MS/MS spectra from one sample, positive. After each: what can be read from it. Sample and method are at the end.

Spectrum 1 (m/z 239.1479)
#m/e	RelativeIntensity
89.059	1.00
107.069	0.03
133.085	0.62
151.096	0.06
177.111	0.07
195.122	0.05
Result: The ion is C10H23O6+. Class: Organooxygen compounds. Possibly formed in the source. Retention time: 2.2 min.
Annotated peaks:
195.122 C8H19O5+
177.111 C8H17O4+
151.096 C6H15O4+
133.085 C6H13O3+
89.059 C4H9O2+

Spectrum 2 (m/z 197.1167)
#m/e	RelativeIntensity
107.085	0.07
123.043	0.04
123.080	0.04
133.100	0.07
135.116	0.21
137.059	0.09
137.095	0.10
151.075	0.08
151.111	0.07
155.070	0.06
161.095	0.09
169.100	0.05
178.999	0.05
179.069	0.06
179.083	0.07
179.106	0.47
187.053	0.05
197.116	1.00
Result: Formula C11H16O3, ion [M+H]+. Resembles Loliolide (CC1(C)CC(O)CC2(C)OC(=O)C=C12) but not peak for peak; possibly an isomer. Belongs to Organoheterocyclic compounds > Benzofurans. Retention time: 1.2 min.
Annotated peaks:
197.116 C11H17O3+ (precursor)
179.106 C11H15O2+
161.095 C11H13O+
151.111 C10H15O+
151.075 C9H11O2+
137.095 C9H13O+
137.059 C8H9O2+
135.116 C10H15+
133.100 C10H13+
123.080 C8H11O+
123.043 C7H7O2+
107.085 C8H11+

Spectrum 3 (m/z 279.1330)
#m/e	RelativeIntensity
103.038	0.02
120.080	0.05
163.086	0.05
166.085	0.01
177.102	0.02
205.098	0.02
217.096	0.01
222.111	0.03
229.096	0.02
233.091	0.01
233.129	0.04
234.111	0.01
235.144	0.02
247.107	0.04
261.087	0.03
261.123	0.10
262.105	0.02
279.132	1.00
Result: The ion is C14H19N2O4+. Retention time: 2.3 min.
Annotated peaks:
279.132 C14H19N2O4+ (precursor)
262.105 C14H16NO4+
261.123 C14H17N2O3+
247.107 C13H15N2O3+
235.144 C13H19N2O2+
234.111 C13H16NO3+
233.091 C12H13N2O3+
229.096 C13H13N2O2+
222.111 C12H16NO3+
217.096 C12H13N2O2+
177.102 C10H13N2O+
166.085 C9H12NO2+
163.086 C9H11N2O+
120.080 C8H10N+
103.038 C4H7O3+

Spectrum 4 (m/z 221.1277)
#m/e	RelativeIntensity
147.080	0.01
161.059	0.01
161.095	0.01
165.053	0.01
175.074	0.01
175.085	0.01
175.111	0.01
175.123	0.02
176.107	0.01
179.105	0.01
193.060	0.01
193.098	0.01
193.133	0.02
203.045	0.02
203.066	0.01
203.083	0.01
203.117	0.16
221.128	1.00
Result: Ion C12H17N2O2+, likely [M+H]+ of C12H16N2O2; structure open. Retention time: 2.1 min.
Annotated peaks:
221.128 C12H17N2O2+ (precursor)
203.117 C12H15N2O+
193.133 C11H17N2O+
179.105 C11H15O2+
176.107 C11H14NO+
175.123 C11H15N2+
175.085 C10H11N2O+
175.074 C11H11O2+
161.095 C11H13O+
161.059 C10H9O2+
147.080 C10H11O+
Structure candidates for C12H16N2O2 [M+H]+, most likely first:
4-(5,6,7,8-tetrahydro-1,8-naphthyridin-2-yl)butanoic acid, O=C(O)CCCc1ccc2c(n1)NCCC2: 15%
something else: 85%

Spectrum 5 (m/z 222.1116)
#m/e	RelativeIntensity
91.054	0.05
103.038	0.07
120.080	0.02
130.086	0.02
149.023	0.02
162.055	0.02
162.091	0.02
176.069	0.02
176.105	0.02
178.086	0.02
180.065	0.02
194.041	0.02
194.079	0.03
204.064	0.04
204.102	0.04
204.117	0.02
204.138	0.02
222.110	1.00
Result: The ion is C12H16NO3+. Retention time: 1.9 min.
Annotated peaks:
222.110 C12H16NO3+ (precursor)
194.079 C10H12NO3+
178.086 C10H12NO2+
162.091 C10H12NO+
162.055 C9H8NO2+
149.023 C8H5O3+
130.086 C6H12NO2+
120.080 C8H10N+
103.038 C4H7O3+
91.054 C7H7+
Structure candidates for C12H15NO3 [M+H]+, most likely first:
3-phenyl-2-(propanoylamino)propanoic acid, CCC(=O)NC(Cc1ccccc1)C(=O)O: 18%
something else: 82%

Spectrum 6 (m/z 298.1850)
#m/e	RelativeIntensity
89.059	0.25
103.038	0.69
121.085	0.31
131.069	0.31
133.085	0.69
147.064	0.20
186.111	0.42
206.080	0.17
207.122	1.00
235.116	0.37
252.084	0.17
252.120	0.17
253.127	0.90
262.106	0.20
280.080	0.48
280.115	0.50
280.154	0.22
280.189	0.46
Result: The ion is C12H28NO7+. Retention time: 2.3 min.
Annotated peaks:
253.127 C10H21O7+
235.116 C10H19O6+
207.122 C9H19O5+
186.111 C9H16NO3+
147.064 C6H11O4+
133.085 C6H13O3+
131.069 C6H11O3+
121.085 C5H13O3+
103.038 C4H7O3+
89.059 C4H9O2+

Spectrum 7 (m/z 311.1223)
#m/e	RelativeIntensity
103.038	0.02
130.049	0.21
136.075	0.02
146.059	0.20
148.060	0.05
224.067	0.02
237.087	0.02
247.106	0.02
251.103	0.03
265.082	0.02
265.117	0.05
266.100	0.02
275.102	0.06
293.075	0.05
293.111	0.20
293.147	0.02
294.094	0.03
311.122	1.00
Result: Ion C14H19N2O6+, likely [M+H]+ of C14H18N2O6; structure open. Class: Carboxylic acids and derivatives. Retention time: 1.2 min.
Annotated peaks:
311.122 C14H19N2O6+ (precursor)
293.111 C14H17N2O5+
266.100 C13H16NO5+
265.117 C13H17N2O4+
247.106 C13H15N2O3+
148.060 C5H10NO4+
146.059 C9H8NO+
136.075 C8H10NO+
130.049 C5H8NO3+
103.038 C4H7O3+

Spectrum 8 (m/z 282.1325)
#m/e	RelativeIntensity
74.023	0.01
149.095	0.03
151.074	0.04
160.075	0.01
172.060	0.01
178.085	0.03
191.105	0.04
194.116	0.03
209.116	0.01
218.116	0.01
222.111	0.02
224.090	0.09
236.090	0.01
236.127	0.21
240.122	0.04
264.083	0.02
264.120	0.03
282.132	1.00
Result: Ion C14H20NO5+, likely [M+H]+ of C14H19NO5; structure open. Class: Carboxylic acids and derivatives. Retention time: 1.8 min.
Annotated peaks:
282.132 C14H20NO5+ (precursor)
240.122 C12H18NO4+
236.127 C13H18NO3+
224.090 C11H14NO4+
222.111 C12H16NO3+
218.116 C13H16NO2+
209.116 C12H17O3+
194.116 C11H16NO2+
191.105 C12H15O2+
178.085 C10H12NO2+
160.075 C10H10NO+
151.074 C9H11O2+
149.095 C10H13O+
74.023 C2H4NO2+

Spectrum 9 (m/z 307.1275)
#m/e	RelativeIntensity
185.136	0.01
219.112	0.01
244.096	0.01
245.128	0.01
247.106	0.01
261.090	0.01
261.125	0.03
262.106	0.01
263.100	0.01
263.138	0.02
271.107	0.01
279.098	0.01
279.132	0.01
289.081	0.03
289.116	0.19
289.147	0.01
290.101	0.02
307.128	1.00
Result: The ion is C15H19N2O5+. Retention time: 1.7 min.
Annotated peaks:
307.128 C15H19N2O5+ (precursor)
290.101 C15H16NO5+
289.116 C15H17N2O4+
279.132 C14H19N2O4+
271.107 C15H15N2O3+
263.138 C14H19N2O3+
263.100 C13H15N2O4+
262.106 C14H16NO4+
247.106 C13H15N2O3+
245.128 C14H17N2O2+
244.096 C14H14NO3+
219.112 C12H15N2O2+

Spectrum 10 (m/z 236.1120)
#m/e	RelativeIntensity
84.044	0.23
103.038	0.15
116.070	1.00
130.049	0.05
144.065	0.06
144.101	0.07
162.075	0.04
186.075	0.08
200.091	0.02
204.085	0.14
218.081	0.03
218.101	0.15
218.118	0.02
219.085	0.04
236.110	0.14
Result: Ion C9H18NO6+, likely [M+H]+ of C9H17NO6; structure open. Class: Carboxylic acids and derivatives. Retention time: 0.8 min.
Annotated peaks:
236.110 C9H18NO6+ (precursor)
218.101 C9H16NO5+
204.085 C8H14NO5+
186.075 C8H12NO4+
162.075 C6H12NO4+
144.101 C7H14NO2+
144.065 C6H10NO3+
130.049 C5H8NO3+
116.070 C5H10NO2+
103.038 C4H7O3+
84.044 C4H6NO+
Structure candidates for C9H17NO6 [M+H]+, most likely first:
COC(=O)CCC(N)C(=O)OCC(O)CO (in silico): 14%
something else: 86%

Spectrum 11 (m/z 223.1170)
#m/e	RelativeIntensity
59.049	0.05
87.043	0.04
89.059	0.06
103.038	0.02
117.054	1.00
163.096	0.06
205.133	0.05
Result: Ion C9H19O6+, likely [M+H]+ of C9H18O6; structure open. Class: Carboxylic acids and derivatives. Retention time: 2.6 min.
Annotated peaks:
163.096 C7H15O4+
117.054 C5H9O3+
89.059 C4H9O2+
87.043 C4H7O2+
59.049 C3H7O+
Structure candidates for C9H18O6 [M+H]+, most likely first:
methyl 2-[2-[2-(2-hydroxyethoxy)ethoxy]ethoxy]acetate, COC(=O)COCCOCCOCCO: 22%
2-[2-(2-hydroxyethoxy)ethoxy]ethyl 2-methoxyacetate, COCC(=O)OCCOCCOCCO: 12%
something else: 66%

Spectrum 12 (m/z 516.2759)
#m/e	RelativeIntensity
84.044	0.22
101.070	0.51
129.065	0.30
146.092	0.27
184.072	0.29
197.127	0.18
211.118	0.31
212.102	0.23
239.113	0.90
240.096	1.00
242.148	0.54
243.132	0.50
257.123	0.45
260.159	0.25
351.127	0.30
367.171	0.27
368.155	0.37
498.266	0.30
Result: Ion C21H38N7O8+, likely [M+H]+ of C21H37N7O8; structure open. Class: Polypeptides. Retention time: 2.2 min.
Annotated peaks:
498.266 C21H36N7O7+
368.155 C15H22N5O6+
260.159 C11H22N3O4+
257.123 C10H17N4O4+
243.132 C11H19N2O4+
242.148 C11H20N3O3+
240.096 C10H14N3O4+
239.113 C10H15N4O3+
212.102 C9H14N3O3+
211.118 C9H15N4O2+
197.127 C10H17N2O2+
184.072 C9H12O4+•
146.092 C5H12N3O2+
129.065 C5H9N2O2+
101.070 C4H9N2O+
84.044 C4H6NO+
Structure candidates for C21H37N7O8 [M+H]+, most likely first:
CC(C)CC(NC(=O)C(CCC(N)=O)NC(=O)C(CCC(N)=O)NC(=O)C(N)CCC(N)=O)C(=O)O (in silico): 7%
CCC(C)C(NC(=O)C(CCC(N)=O)NC(=O)C(CCC(N)=O)NC(=O)C(N)CCC(N)=O)C(=O)O (in silico): 5%
something else: 88%

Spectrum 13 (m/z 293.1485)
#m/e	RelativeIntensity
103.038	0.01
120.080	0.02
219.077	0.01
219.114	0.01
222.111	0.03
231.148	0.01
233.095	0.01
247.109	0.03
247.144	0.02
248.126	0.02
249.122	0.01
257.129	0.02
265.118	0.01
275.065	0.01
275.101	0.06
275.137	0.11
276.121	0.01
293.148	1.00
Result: The ion is C15H21N2O4+. Retention time: 2.4 min.
Annotated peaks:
293.148 C15H21N2O4+ (precursor)
276.121 C15H18NO4+
275.137 C15H19N2O3+
249.122 C13H17N2O3+
248.126 C14H18NO3+
231.148 C14H19N2O+
222.111 C12H16NO3+
120.080 C8H10N+
103.038 C4H7O3+

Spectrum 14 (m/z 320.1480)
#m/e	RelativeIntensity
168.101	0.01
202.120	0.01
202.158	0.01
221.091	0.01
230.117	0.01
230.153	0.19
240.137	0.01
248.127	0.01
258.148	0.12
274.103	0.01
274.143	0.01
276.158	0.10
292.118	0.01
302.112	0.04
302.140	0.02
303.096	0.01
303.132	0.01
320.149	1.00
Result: Ion C17H22NO5+, likely [M+H]+ of C17H21NO5; structure open. Retention time: 2.5 min.
Annotated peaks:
320.149 C17H22NO5+ (precursor)
302.112 C17H18O5+•
276.158 C16H22NO3+
258.148 C16H20NO2+
248.127 C14H18NO3+
230.153 C15H20NO+
168.101 C9H14NO2+

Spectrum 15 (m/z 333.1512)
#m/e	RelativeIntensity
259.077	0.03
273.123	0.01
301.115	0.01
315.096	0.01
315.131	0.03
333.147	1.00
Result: Unassigned. Retention time: 2.6 min.

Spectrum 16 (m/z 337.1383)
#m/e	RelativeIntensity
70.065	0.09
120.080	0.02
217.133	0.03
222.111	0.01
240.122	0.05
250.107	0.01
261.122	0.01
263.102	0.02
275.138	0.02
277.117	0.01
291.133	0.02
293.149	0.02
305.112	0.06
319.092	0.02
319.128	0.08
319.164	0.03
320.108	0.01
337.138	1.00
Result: The ion is C16H21N2O6+. Retention time: 2.6 min.
Annotated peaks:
337.138 C16H21N2O6+ (precursor)
319.128 C16H19N2O5+
305.112 C15H17N2O5+
293.149 C15H21N2O4+
291.133 C15H19N2O4+
277.117 C14H17N2O4+
275.138 C15H19N2O3+
263.102 C13H15N2O4+
261.122 C14H17N2O3+
250.107 C13H16NO4+
240.122 C12H18NO4+
222.111 C12H16NO3+
217.133 C13H17N2O+
120.080 C8H10N+
70.065 C4H8N+

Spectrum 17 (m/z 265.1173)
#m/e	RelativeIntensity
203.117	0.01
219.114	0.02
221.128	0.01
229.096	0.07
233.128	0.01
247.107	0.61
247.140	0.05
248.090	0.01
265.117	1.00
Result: Ion C13H17N2O4+, likely [M+H]+ of C13H16N2O4; structure open. Retention time: 2.4 min.
Annotated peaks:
265.117 C13H17N2O4+ (precursor)
247.107 C13H15N2O3+
229.096 C13H13N2O2+

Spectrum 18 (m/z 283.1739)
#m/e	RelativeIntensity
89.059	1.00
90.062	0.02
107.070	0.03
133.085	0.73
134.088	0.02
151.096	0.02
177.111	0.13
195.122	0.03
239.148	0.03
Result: [M+H]+, C12H26O7, OCCOCCOCCOCCOCCOCCO, Hexaethylene glycol [level 2]. Compound class: Organic oxygen compounds / Organooxygen compounds. Retention time: 2.6 min.
Annotated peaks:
239.148 C10H23O6+
195.122 C8H19O5+
177.111 C8H17O4+
151.096 C6H15O4+
133.085 C6H13O3+
89.059 C4H9O2+

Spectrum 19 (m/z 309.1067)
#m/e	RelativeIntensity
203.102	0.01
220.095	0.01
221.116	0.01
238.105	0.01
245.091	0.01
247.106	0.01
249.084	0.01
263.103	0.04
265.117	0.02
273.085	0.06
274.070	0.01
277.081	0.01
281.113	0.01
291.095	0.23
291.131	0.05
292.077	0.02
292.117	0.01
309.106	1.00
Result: The ion is C14H17N2O6+. Retention time: 1.3 min.
Annotated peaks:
309.106 C14H17N2O6+ (precursor)
291.095 C14H15N2O5+
277.081 C13H13N2O5+
273.085 C14H13N2O4+
265.117 C13H17N2O4+
247.106 C13H15N2O3+
245.091 C13H13N2O3+
220.095 C12H14NO3+
Structure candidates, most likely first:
Indicaxanthin, O=C([O-])C1=CC(=CC=[N+]2CCCC2C(=O)O)CC(C(=O)O)N1 as [M+H]+: 21%
O=C(O)C1=NC(C(=O)O)CC(C=CNC(CCCO)C(=O)O)=C1 as [M+H-H2O]+: 4%
something else: 75%

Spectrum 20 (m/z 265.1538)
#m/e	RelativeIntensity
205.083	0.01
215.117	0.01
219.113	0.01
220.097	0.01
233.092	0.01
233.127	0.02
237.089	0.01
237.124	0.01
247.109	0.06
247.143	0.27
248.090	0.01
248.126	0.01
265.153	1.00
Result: The ion is C14H21N2O3+. Retention time: 2.7 min.
Annotated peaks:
265.153 C14H21N2O3+ (precursor)
248.126 C14H18NO3+
247.143 C14H19N2O2+
233.127 C13H17N2O2+
Structure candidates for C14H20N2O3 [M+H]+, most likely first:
CC(C)C(NC(=O)CNCc1ccccc1)C(=O)O: 5%
Phenylalanylvaline, CC(C)C(NC(=O)C(N)Cc1ccccc1)C(=O)O: 4%
Valylphenylalanine, CC(C)C(N)C(=O)NC(Cc1ccccc1)C(=O)O: 4%
something else: 87%

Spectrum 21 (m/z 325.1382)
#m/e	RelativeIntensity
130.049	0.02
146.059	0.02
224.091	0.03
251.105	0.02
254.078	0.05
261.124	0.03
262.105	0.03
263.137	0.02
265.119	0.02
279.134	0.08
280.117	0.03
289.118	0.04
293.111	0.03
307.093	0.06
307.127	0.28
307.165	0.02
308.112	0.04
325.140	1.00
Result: Unknown. Retention time: 2.3 min.

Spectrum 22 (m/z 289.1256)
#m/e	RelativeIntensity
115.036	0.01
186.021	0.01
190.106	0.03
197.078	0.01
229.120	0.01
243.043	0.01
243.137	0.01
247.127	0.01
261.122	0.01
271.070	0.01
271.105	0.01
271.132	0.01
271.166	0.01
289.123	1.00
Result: No annotation. Retention time: 1.4 min.

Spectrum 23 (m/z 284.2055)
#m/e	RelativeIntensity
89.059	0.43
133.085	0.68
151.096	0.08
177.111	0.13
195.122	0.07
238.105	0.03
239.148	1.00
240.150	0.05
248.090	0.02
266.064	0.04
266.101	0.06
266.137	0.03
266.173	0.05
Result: Ion C12H30NO6+, likely [M+NH4]+ of C12H26O6; structure open. Class: Organooxygen compounds. Retention time: 2.2 min.
Annotated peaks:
239.148 C10H23O6+
195.122 C8H19O5+
151.096 C6H15O4+
133.085 C6H13O3+
89.059 C4H9O2+
Structure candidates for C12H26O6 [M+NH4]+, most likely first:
3,6,9,12,15-Pentaoxaheptadecan-1-ol, CCOCCOCCOCCOCCOCCO: 51%
something else: 49%

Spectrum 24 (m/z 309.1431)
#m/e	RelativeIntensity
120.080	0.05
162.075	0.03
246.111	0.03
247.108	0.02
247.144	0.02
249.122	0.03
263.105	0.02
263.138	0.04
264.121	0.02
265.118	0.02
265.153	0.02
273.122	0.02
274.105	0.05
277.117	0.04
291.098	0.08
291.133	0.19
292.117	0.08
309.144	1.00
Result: The ion is C15H21N2O5+. Retention time: 2.5 min.
Annotated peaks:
309.144 C15H21N2O5+ (precursor)
292.117 C15H18NO5+
291.133 C15H19N2O4+
277.117 C14H17N2O4+
274.105 C15H16NO4+
273.122 C15H17N2O3+
265.153 C14H21N2O3+
264.121 C14H18NO4+
263.138 C14H19N2O3+
249.122 C13H17N2O3+
246.111 C14H16NO3+
162.075 C6H12NO4+
120.080 C8H10N+

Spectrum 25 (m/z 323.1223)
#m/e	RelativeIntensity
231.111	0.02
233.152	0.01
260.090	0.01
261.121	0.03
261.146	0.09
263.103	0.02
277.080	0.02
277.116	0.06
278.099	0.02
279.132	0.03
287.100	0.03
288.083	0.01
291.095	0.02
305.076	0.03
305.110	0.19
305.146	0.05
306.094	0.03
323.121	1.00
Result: The ion is C15H19N2O6+. Retention time: 1.6 min.
Annotated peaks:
323.121 C15H19N2O6+ (precursor)
306.094 C15H16NO6+
305.110 C15H17N2O5+
291.095 C14H15N2O5+
279.132 C14H19N2O4+
277.116 C14H17N2O4+
277.080 C13H13N2O5+
261.121 C14H17N2O3+
260.090 C14H14NO4+
231.111 C13H15N2O2+

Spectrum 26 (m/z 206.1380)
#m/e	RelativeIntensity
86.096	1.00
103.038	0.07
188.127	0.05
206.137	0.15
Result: The ion is C9H20NO4+. Class: Carboxylic acids and derivatives. Retention time: 1.1 min.
Annotated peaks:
206.137 C9H20NO4+ (precursor)
188.127 C9H18NO3+
103.038 C4H7O3+
86.096 C5H12N+

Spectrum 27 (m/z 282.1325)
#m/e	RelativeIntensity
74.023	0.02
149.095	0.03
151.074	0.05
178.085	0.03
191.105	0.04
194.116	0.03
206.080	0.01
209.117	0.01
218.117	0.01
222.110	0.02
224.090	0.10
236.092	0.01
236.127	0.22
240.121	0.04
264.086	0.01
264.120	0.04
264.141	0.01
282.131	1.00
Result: Ion C14H20NO5+, likely [M+H]+ of C14H19NO5; structure open. Class: Carboxylic acids and derivatives. Retention time: 0.7 min.
Annotated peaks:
282.131 C14H20NO5+ (precursor)
240.121 C12H18NO4+
236.127 C13H18NO3+
224.090 C11H14NO4+
218.117 C13H16NO2+
209.117 C12H17O3+
194.116 C11H16NO2+
191.105 C12H15O2+
178.085 C10H12NO2+
151.074 C9H11O2+
149.095 C10H13O+
74.023 C2H4NO2+

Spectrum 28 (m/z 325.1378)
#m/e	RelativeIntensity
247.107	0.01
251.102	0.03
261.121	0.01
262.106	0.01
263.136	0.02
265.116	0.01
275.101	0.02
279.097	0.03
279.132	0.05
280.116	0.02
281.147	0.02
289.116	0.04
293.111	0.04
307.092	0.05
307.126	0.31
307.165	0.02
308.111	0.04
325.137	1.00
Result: Ion C15H21N2O6+, likely [M+H]+ of C15H20N2O6; structure open. Retention time: 2.0 min.
Annotated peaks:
325.137 C15H21N2O6+ (precursor)
308.111 C15H18NO6+
307.126 C15H19N2O5+
293.111 C14H17N2O5+
289.116 C15H17N2O4+
281.147 C14H21N2O4+
280.116 C14H18NO5+
279.132 C14H19N2O4+
279.097 C13H15N2O5+
275.101 C14H15N2O4+
262.106 C14H16NO4+
261.121 C14H17N2O3+
251.102 C12H15N2O4+
247.107 C13H15N2O3+

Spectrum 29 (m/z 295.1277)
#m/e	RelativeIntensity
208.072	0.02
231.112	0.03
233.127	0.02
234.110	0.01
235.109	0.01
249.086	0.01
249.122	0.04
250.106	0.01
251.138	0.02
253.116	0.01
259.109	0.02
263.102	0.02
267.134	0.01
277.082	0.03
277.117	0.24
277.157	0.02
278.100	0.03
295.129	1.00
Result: The ion is C14H19N2O5+. Retention time: 2.2 min.
Annotated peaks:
295.129 C14H19N2O5+ (precursor)
278.100 C14H16NO5+
277.117 C14H17N2O4+
253.116 C12H17N2O4+
251.138 C13H19N2O3+
250.106 C13H16NO4+
249.122 C13H17N2O3+
249.086 C12H13N2O4+
234.110 C13H16NO3+
233.127 C13H17N2O2+
231.112 C13H15N2O2+

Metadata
Source given for the study: environmental samples
MS platform: LTQ Orbitrap Elite
This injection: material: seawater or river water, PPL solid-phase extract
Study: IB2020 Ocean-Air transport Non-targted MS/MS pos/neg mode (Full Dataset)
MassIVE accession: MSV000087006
